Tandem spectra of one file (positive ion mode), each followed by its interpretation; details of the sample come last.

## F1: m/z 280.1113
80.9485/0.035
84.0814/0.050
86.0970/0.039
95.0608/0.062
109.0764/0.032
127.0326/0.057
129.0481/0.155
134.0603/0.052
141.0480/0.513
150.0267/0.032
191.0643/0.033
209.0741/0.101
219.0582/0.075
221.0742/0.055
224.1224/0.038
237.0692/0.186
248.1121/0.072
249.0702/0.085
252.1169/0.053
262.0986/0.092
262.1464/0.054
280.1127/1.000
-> Level 4: C13H17N3O2S | [M+H]+. Retention time: 54 s.
Peak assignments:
  84.0814 = C5H10N+ (C8H8N2O2S lost)
  86.0970 = C5H12N+ (C8H6N2O2S lost)
  95.0608 = C5H7N2+ (C8H11NO2S lost)
  109.0764 = C6H9N2+ (C7H9NO2S lost)
  127.0326 = C5H7N2S+ (C8H11NO2 lost)
  129.0481 = C5H9N2S+ (C8H9NO2 lost)
  134.0603 = C8H8NO+ (C5H10N2OS lost)
  141.0480 = C6H9N2S+ (C7H9NO2 lost)
  191.0643 = C10H11N2S+ (C3H7NO2 lost)
  209.0741 = C10H13N2OS+ (C3H5NO lost)
  219.0582 = C11H11N2OS+ (C2H7NO lost)
  221.0742 = C11H13N2OS+ (C2H5NO lost)
  224.1224 = C11H18N3S+ (C2O2 lost)
  237.0692 = C11H13N2O2S+ (C2H5N lost)
  249.0702 = C12H13N2O2S+ (CH5N lost)
  252.1169 = C12H18N3OS+ (CO lost)
  280.1127 = precursor

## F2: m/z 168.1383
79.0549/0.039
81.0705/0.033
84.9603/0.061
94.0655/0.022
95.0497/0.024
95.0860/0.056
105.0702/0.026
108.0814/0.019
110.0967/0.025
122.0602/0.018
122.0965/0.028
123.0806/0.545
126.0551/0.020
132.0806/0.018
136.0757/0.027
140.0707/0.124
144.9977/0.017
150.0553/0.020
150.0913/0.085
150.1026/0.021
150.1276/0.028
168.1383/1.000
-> Composition C10H18NO+; not identified further. (p = 0.99). Retention time: 56 s.
Peak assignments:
  79.0549 = C6H7+ (C4H11NO lost)
  81.0705 = C6H9+ (C4H9NO lost)
  94.0655 = C6H8N+ (C4H10O lost)
  95.0497 = C6H7O+ (C4H11N lost)
  95.0860 = C7H11+ (C3H7NO lost)
  105.0702 = C8H9+ (C2H9NO lost)
  110.0967 = C7H12N+ (C3H6O lost)
  122.0965 = C8H12N+ (C2H6O lost)
  123.0806 = C8H11O+ (C2H7N lost)
  150.1276 = C10H16N+ (H2O lost)
  168.1383 = precursor

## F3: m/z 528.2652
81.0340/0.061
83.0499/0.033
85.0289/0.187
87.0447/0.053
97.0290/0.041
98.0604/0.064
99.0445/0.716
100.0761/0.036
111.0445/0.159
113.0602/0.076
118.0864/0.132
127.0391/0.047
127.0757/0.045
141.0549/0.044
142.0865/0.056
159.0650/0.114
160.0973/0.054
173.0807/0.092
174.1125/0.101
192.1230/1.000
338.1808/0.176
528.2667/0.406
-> Ion C22H42NO13+, likely [M+H]+ of C22H41NO13; structure open. Class: Organooxygen compounds. (p = 0.94). Retention time: 57 s.
Peak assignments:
  81.0340 = C5H5O+
  85.0289 = C4H5O2+
  87.0447 = C4H7O2+
  97.0290 = C5H5O2+
  98.0604 = C5H8NO+
  99.0445 = C5H7O2+
  111.0445 = C6H7O2+
  113.0602 = C6H9O2+
  118.0864 = C5H12NO2+
  127.0391 = C6H7O3+
  127.0757 = C7H11O2+
  141.0549 = C7H9O3+
  142.0865 = C7H12NO2+
  159.0650 = C7H11O4+
  160.0973 = C7H14NO3+
  173.0807 = C8H13O4+
  174.1125 = C8H16NO3+
  192.1230 = C8H18NO4+
  338.1808 = C14H28NO8+ (C8H14O5 lost)
  528.2667 = precursor

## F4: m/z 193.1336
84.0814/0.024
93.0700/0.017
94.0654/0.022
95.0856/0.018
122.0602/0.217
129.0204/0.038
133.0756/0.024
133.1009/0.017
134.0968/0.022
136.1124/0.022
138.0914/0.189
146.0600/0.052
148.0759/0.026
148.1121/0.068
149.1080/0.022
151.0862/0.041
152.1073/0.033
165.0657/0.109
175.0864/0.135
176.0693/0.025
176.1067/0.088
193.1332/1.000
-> Composition C11H17N2O+; not identified further. (p = 1.00). Retention time: 59 s.
Peak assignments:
  84.0814 = C5H10N+ (C6H7NO lost)
  93.0700 = C7H9+ (C4H8N2O lost)
  94.0654 = C6H8N+ (C5H9NO lost)
  95.0856 = C7H11+ (C4H6N2O lost)
  122.0602 = C7H8NO+ (C4H9N lost)
  133.0756 = C8H9N2+ (C3H8O lost)
  134.0968 = C9H12N+ (C2H5NO lost)
  136.1124 = C9H14N+ (C2H3NO lost)
  138.0914 = C8H12NO+ (C3H5N lost)
  148.0759 = C9H10NO+ (C2H7N lost)
  148.1121 = C10H14N+ (CH3NO lost)
  149.1080 = C9H13N2+ (C2H4O lost)
  151.0862 = C8H11N2O+ (C3H6 lost)
  152.1073 = C9H14NO+ (C2H3N lost)
  176.1067 = C11H14NO+ (NH3 lost)
  193.1332 = precursor

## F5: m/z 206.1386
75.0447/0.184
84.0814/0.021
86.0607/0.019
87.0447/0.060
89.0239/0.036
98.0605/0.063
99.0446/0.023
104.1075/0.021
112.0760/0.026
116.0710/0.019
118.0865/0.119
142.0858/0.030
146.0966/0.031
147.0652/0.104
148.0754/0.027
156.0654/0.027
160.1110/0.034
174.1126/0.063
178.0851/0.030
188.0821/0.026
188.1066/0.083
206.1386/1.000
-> Composition C9H20NO4+; not identified further. (p = 0.99). Retention time: 60 s.
Peak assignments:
  75.0447 = C3H7O2+ (C6H13NO2 lost)
  84.0814 = C5H10N+ (C4H10O4 lost)
  86.0607 = C4H8NO+ (C5H12O3 lost)
  87.0447 = C4H7O2+ (C5H13NO2 lost)
  89.0239 = C3H5O3+ (C6H15NO lost)
  98.0605 = C5H8NO+ (C4H12O3 lost)
  99.0446 = C5H7O2+ (C4H13NO2 lost)
  104.1075 = C5H14NO+ (C4H6O3 lost)
  112.0760 = C6H10NO+ (C3H10O3 lost)
  116.0710 = C5H10NO2+ (C4H10O2 lost)
  118.0865 = C5H12NO2+ (C4H8O2 lost)
  142.0858 = C7H12NO2+ (C2H8O2 lost)
  147.0652 = C6H11O4+ (C3H9N lost)
  174.1126 = C8H16NO3+ (CH4O lost)
  206.1386 = precursor

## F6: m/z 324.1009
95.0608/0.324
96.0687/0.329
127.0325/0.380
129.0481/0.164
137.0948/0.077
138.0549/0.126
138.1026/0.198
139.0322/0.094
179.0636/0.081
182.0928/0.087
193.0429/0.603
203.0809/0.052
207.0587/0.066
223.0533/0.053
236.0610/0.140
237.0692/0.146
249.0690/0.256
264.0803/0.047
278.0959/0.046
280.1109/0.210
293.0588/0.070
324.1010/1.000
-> Composition C14H18N3O4S+; not identified further. (p = 0.93). Retention time: 63 s.
Peak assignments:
  95.0608 = C5H7N2+
  127.0325 = C5H7N2S+ (C9H11NO4 lost)
  129.0481 = C5H9N2S+ (C9H9NO4 lost)
  137.0948 = C7H11N3+•
  138.0549 = C7H8NO2+ (C7H10N2O2S lost)
  138.1026 = C7H12N3+ (C7H6O4S lost)
  139.0322 = C6H7N2S+ (C8H11NO4 lost)
  179.0636 = C9H11N2S+ (C5H7NO4 lost)
  182.0928 = C8H12N3O2+ (C6H6O2S lost)
  193.0429 = C9H9N2OS+ (C5H9NO3 lost)
  207.0587 = C10H11N2OS+ (C4H7NO3 lost)
  223.0533 = C10H11N2O2S+ (C4H7NO2 lost)
  236.0610 = C11H12N2O2S+•
  237.0692 = C11H13N2O2S+ (C3H5NO2 lost)
  249.0690 = C12H13N2O2S+ (C2H5NO2 lost)
  264.0803 = C12H14N3O2S+ (C2H4O2 lost)
  278.0959 = C13H16N3O2S+ (CH2O2 lost)
  293.0588 = C13H13N2O4S+ (CH5N lost)
  324.1010 = precursor

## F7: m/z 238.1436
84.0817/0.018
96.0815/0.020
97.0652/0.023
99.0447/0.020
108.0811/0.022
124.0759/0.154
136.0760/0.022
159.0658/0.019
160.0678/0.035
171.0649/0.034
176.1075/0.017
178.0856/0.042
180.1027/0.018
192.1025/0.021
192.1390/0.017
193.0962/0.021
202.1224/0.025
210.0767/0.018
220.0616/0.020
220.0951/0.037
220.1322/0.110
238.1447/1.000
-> Composition C13H20NO3+; not identified further. (p = 0.99). Retention time: 65 s.
Peak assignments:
  84.0817 = C5H10N+ (C8H10O3 lost)
  96.0815 = C6H10N+ (C7H10O3 lost)
  97.0652 = C6H9O+ (C7H11NO2 lost)
  99.0447 = C5H7O2+ (C8H13NO lost)
  108.0811 = C7H10N+ (C6H10O3 lost)
  124.0759 = C7H10NO+ (C6H10O2 lost)
  136.0760 = C8H10NO+ (C5H10O2 lost)
  176.1075 = C11H14NO+ (C2H6O2 lost)
  180.1027 = C10H14NO2+ (C3H6O lost)
  192.1025 = C11H14NO2+ (C2H6O lost)
  192.1390 = C12H18NO+ (CH2O2 lost)
  202.1224 = C13H16NO+ (2 H2O lost)
  238.1447 = precursor

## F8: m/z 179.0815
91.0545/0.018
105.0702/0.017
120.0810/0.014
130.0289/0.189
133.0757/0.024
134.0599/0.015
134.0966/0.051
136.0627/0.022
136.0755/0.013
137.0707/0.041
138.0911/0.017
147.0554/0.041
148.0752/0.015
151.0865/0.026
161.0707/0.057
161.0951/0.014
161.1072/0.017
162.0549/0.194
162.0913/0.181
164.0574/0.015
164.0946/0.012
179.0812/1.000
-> Composition C9H11N2O2+; not identified further. (p = 0.97). Retention time: 68 s.
Peak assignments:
  91.0545 = C7H7+ (C2H4N2O2 lost)
  105.0702 = C8H9+ (CH2N2O2 lost)
  120.0810 = C8H10N+ (CHNO2 lost)
  133.0757 = C8H9N2+ (CH2O2 lost)
  134.0599 = C8H8NO+ (CH3NO lost)
  136.0627 = C7H8N2O+•
  136.0755 = C8H10NO+ (HNCO lost)
  137.0707 = C7H9N2O+ (C2H2O lost)
  147.0554 = C8H7N2O+ (CH4O lost)
  151.0865 = C8H11N2O+ (CO lost)
  161.0707 = C9H9N2O+ (H2O lost)
  162.0549 = C9H8NO2+ (NH3 lost)
  179.0812 = precursor

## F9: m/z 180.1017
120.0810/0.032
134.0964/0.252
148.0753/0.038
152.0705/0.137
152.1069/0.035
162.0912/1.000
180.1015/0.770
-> Ion C10H14NO2+, likely [M+H]+ of C10H13NO2; structure open. (p = 0.93). Retention time: 83 s.
Possible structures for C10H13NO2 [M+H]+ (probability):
  fusaric acid, CCCCc1ccc(C(=O)O)nc1, p=0.09
  3-(5-ethyl-2-pyridinyl)propanoic acid, CCc1ccc(CCC(=O)O)nc1, p=0.04
  other, p=0.87
Peak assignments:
  134.0964 = C9H12N+ (CH2O2 lost)
  152.0705 = C8H10NO2+ (C2H4 lost)
  162.0912 = C10H12NO+ (H2O lost)
  180.1015 = precursor

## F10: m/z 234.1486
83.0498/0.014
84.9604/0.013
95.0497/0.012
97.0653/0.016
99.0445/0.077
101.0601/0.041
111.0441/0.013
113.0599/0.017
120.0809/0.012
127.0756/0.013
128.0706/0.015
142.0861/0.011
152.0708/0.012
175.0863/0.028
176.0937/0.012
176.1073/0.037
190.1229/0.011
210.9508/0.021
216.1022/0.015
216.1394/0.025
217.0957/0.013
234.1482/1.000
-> Composition C14H20NO2+; not identified further. (p = 0.94). Retention time: 86 s.
Peak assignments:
  83.0498 = C5H7O+ (C9H13NO lost)
  95.0497 = C6H7O+ (C8H13NO lost)
  97.0653 = C6H9O+ (C8H11NO lost)
  99.0445 = C5H7O2+ (C9H13N lost)
  101.0601 = C5H9O2+ (C9H11N lost)
  111.0441 = C6H7O2+ (C8H13N lost)
  113.0599 = C6H9O2+ (C8H11N lost)
  120.0809 = C8H10N+ (C6H10O2 lost)
  127.0756 = C7H11O2+ (C7H9N lost)
  128.0706 = C6H10NO2+ (C8H10 lost)
  142.0861 = C7H12NO2+ (C7H8 lost)
  152.0708 = C8H10NO2+ (C6H10 lost)
  176.1073 = C11H14NO+ (C3H6O lost)
  190.1229 = C12H16NO+ (C2H4O lost)
  216.1394 = C14H18NO+ (H2O lost)
  234.1482 = precursor

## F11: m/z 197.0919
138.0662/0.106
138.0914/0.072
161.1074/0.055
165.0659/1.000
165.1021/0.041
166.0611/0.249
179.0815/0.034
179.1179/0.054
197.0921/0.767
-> Composition C9H13N2O3+; not identified further. (p = 0.99). Retention time: 87 s.
Peak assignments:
  138.0914 = C8H12NO+ (CHNO2 lost)
  165.0659 = C8H9N2O2+ (CH4O lost)
  197.0921 = precursor

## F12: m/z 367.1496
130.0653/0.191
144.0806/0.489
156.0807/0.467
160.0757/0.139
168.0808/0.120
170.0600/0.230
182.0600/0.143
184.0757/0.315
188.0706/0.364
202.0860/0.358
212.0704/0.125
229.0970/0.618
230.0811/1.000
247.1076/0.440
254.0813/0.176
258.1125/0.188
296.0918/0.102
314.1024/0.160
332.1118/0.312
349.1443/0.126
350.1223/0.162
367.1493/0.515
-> Formula only (level 4): C17H22N2O7, [M+H]+. Retention time: 87 s.
Peak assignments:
  130.0653 = C9H8N+
  144.0806 = C10H10N+
  156.0807 = C11H10N+
  160.0757 = C10H10NO+
  168.0808 = C12H10N+ (C5H13NO7 lost)
  170.0600 = C11H8NO+ (C6H15NO6 lost)
  182.0600 = C12H8NO+ (C5H15NO6 lost)
  184.0757 = C12H10NO+ (C5H13NO6 lost)
  188.0706 = C11H10NO2+ (C6H13NO5 lost)
  202.0860 = C12H12NO2+ (C5H11NO5 lost)
  229.0970 = C13H13N2O2+ (C4H10O5 lost)
  230.0811 = C13H12NO3+ (C4H11NO4 lost)
  247.1076 = C13H15N2O3+ (C4H8O4 lost)
  254.0813 = C15H12NO3+ (C2H11NO4 lost)
  258.1125 = C15H16NO3+ (C2H7NO4 lost)
  296.0918 = C17H14NO4+ (H9NO3 lost)
  314.1024 = C17H16NO5+ (2 H2O + NH3 lost)
  367.1493 = precursor

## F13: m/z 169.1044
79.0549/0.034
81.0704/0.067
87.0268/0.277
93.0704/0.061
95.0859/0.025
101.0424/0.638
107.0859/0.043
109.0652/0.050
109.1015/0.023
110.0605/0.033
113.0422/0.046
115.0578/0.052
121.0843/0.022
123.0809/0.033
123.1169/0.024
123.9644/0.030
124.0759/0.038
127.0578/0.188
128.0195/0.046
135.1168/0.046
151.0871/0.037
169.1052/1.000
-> Composition C10H17S+; not identified further. (p = 1.00). Retention time: 88 s.
Peak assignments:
  79.0549 = C6H7+ (C4H10S lost)
  81.0704 = C6H9+ (C4H8S lost)
  87.0268 = C4H7S+ (C6H10 lost)
  93.0704 = C7H9+ (C3H8S lost)
  101.0424 = C5H9S+ (C5H8 lost)
  107.0859 = C8H11+ (C2H6S lost)
  113.0422 = C6H9S+ (C4H8 lost)
  115.0578 = C6H11S+ (C4H6 lost)
  127.0578 = C7H11S+ (C3H6 lost)
  135.1168 = C10H15+ (H2S lost)
  169.1052 = precursor

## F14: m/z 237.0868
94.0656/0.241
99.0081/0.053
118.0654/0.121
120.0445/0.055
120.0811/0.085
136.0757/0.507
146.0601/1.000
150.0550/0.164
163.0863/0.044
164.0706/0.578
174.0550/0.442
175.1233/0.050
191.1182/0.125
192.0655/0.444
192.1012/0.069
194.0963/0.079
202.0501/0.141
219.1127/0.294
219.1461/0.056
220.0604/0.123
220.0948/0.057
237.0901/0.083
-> Level 3: C11H12N2O4 | [M+H]+ | Formylkynurenine or isomer | NC(CC(=O)c1ccccc1NC=O)C(=O)O. (Organic oxygen compounds > Organooxygen compounds). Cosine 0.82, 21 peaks. Retention time: 96 s.
Peak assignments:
  94.0656 = C6H8N+ (C5H5NO4 lost)
  99.0081 = C4H3O3+ (C7H10N2O lost)
  118.0654 = C8H8N+ (C3H5NO4 lost)
  120.0445 = C7H6NO+ (C4H7NO3 lost)
  136.0757 = C8H10NO+ (C3H3NO3 lost)
  146.0601 = C9H8NO+ (C2H5NO3 lost)
  150.0550 = C8H8NO2+ (C3H5NO2 lost)
  163.0863 = C9H11N2O+ (C2H2O3 lost)
  164.0706 = C9H10NO2+ (C2H3NO2 lost)
  174.0550 = C10H8NO2+ (CH5NO2 lost)
  192.0655 = C10H10NO3+ (CH3NO lost)
  202.0501 = C11H8NO3+ (H2O + NH3 lost)
  220.0604 = C11H10NO4+ (NH3 lost)
  237.0901 = precursor

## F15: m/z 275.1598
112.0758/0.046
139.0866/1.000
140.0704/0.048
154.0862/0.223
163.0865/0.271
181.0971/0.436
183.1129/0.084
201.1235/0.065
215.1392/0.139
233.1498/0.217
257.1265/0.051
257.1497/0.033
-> Composition C12H23N2O5+; not identified further. (p = 0.95). Retention time: 109 s.
Peak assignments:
  112.0758 = C6H10NO+ (C6H13NO4 lost)
  139.0866 = C7H11N2O+ (C5H12O4 lost)
  140.0704 = C7H10NO2+ (C5H13NO3 lost)
  154.0862 = C8H12NO2+ (C4H11NO3 lost)
  163.0865 = C9H11N2O+ (C3H12O4 lost)
  181.0971 = C9H13N2O2+ (C3H10O3 lost)
  183.1129 = C9H15N2O2+ (C3H8O3 lost)
  201.1235 = C9H17N2O3+ (C3H6O2 lost)
  215.1392 = C10H19N2O3+ (C2H4O2 lost)
  233.1498 = C10H21N2O4+ (C2H2O lost)

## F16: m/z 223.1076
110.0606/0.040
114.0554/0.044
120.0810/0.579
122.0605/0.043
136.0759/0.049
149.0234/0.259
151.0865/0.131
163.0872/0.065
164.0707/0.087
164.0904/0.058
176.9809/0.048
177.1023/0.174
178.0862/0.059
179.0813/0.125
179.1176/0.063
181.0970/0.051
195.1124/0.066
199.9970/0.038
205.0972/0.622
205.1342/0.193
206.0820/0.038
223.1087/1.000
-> Composition C11H15N2O3+; not identified further. (p = 1.00). Retention time: 111 s.
Peak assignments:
  110.0606 = C6H8NO+ (C5H7NO2 lost)
  114.0554 = C5H8NO2+ (C6H7NO lost)
  120.0810 = C8H10N+ (C3H5NO3 lost)
  122.0605 = C7H8NO+ (C4H7NO2 lost)
  136.0759 = C8H10NO+ (C3H5NO2 lost)
  149.0234 = C8H5O3+ (C3H10N2 lost)
  151.0865 = C8H11N2O+ (C3H4O2 lost)
  163.0872 = C9H11N2O+ (C2H4O2 lost)
  164.0707 = C9H10NO2+ (C2H5NO lost)
  177.1023 = C10H13N2O+ (CH2O2 lost)
  178.0862 = C10H12NO2+ (CH3NO lost)
  179.0813 = C9H11N2O2+ (C2H4O lost)
  179.1176 = C10H15N2O+ (CO2 lost)
  181.0970 = C9H13N2O2+ (C2H2O lost)
  195.1124 = C10H15N2O2+ (CO lost)
  205.0972 = C11H13N2O2+ (H2O lost)
  206.0820 = C11H12NO3+ (NH3 lost)
  223.1087 = precursor

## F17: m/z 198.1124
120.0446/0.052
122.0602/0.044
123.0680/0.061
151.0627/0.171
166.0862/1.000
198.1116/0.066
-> Composition C10H16NO3+; not identified further. (p = 1.00). Retention time: 118 s.
Peak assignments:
  120.0446 = C7H6NO+ (C3H10O2 lost)
  122.0602 = C7H8NO+ (C3H8O2 lost)
  151.0627 = C8H9NO2+•
  166.0862 = C9H12NO2+ (CH4O lost)
  198.1116 = precursor

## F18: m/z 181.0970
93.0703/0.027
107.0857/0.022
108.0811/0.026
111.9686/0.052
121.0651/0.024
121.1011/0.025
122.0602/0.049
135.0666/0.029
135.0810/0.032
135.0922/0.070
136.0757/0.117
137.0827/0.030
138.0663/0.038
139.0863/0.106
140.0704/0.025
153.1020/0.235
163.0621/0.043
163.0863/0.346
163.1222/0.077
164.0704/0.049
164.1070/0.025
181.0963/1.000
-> Composition C9H13N2O2+; not identified further. (p = 1.00). Retention time: 118 s.
Peak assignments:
  93.0703 = C7H9+ (C2H4N2O2 lost)
  107.0857 = C8H11+ (CH2N2O2 lost)
  108.0811 = C7H10N+ (C2H3NO2 lost)
  121.0651 = C8H9O+ (CH4N2O lost)
  122.0602 = C7H8NO+ (C2H5NO lost)
  135.0922 = C8H11N2+ (CH2O2 lost)
  136.0757 = C8H10NO+ (CH3NO lost)
  139.0863 = C7H11N2O+ (C2H2O lost)
  140.0704 = C7H10NO2+ (C2H3N lost)
  153.1020 = C8H13N2O+ (CO lost)
  163.0863 = C9H11N2O+ (H2O lost)
  164.0704 = C9H10NO2+ (NH3 lost)
  181.0963 = precursor

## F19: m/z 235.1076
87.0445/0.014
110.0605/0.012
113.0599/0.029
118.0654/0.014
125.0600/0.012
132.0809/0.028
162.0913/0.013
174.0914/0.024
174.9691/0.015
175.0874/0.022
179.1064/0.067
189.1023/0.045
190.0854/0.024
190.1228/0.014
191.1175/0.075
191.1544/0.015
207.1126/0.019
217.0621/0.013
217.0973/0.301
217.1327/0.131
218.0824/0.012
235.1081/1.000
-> Composition C12H15N2O3+; not identified further. (p = 1.00). Retention time: 125 s.
Peak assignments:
  87.0445 = C4H7O2+ (C8H8N2O lost)
  113.0599 = C6H9O2+ (C6H6N2O lost)
  118.0654 = C8H8N+ (C4H7NO3 lost)
  132.0809 = C9H10N+ (C3H5NO3 lost)
  162.0913 = C10H12NO+ (C2H3NO2 lost)
  174.0914 = C11H12NO+ (CH3NO2 lost)
  175.0874 = C10H11N2O+ (C2H4O2 lost)
  179.1064 = C11H15O2+ (CN2O lost)
  189.1023 = C11H13N2O+ (CH2O2 lost)
  191.1175 = C11H15N2O+ (CO2 lost)
  207.1126 = C11H15N2O2+ (CO lost)
  217.0973 = C12H13N2O2+ (H2O lost)
  235.1081 = precursor

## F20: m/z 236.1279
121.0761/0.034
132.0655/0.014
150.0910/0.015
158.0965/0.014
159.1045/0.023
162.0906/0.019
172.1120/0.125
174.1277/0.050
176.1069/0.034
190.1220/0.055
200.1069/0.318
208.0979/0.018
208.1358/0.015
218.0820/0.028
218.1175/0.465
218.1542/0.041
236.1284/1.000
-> Ion C13H18NO3+, likely [M+H]+ of C13H17NO3; structure open. (p = 0.91). Retention time: 142 s.
Possible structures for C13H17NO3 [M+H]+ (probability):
  Virosine B, O=C1C=C2CC3C(O)CC2(O1)C1CCCCN31, p=0.08
  O=C1C=C2CC(O)C3CC2(O1)C1CCCCN31, p=0.04
  other, p=0.88
Peak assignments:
  172.1120 = C12H14N+ (CH2O2 + H2O lost)
  174.1277 = C12H16N+ (CH2O3 lost)
  176.1069 = C11H14NO+ (C2H4O2 lost)
  200.1069 = C13H14NO+ (2 H2O lost)
  218.1175 = C13H16NO2+ (H2O lost)
  236.1284 = precursor

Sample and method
Source given for the study: environmental samples
Instrument: Q Exactive
Study design: Twenty-five common xenobiotics were spiked at several amounts into coastal seawater and stored at pH 2 or pH 7 for 20 h. Samples were then extracted on PPL resin to test extraction efficiency and possible hydrolytic degradation.
Run details: time: 20 h; setting: coastal seawater pier; treatment: xenobiotic mix spike; storage ph: 7; dose: 10 ng; material: seawater extracted on PPL resin
Study: Ocean Xenobiotoc PPL Extraction Efficiency Experiment
Tags: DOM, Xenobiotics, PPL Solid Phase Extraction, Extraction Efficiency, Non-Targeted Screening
